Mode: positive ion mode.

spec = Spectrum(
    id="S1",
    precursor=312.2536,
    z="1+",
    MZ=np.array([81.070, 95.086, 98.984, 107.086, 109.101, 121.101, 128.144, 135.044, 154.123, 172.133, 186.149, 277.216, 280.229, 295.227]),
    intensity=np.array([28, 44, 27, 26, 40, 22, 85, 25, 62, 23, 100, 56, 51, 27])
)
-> Composition C18H34NO3+; not identified further. Confidence 1.00. Elutes at 624 s.
Peaks:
- 81.070 = C6H9+
- 95.086 = C7H11+
- 107.086 = C8H11+
- 109.101 = C8H13+
- 121.101 = C9H13+
- 135.044 = C8H7O2+
- 154.123 = C9H16NO+
- 172.133 = C9H18NO2+
- 186.149 = C10H20NO2+
- 277.216 = C18H29O2+
- 295.227 = C18H31O3+

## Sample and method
Acquired on: Q Exactive
Study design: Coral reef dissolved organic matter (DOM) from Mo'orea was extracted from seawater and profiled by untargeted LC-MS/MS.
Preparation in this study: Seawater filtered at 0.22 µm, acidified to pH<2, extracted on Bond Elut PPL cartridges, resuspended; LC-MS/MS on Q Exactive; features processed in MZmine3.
Method: Q Exactive LC-MS/MS, PPL extract
Run type: standard
Title: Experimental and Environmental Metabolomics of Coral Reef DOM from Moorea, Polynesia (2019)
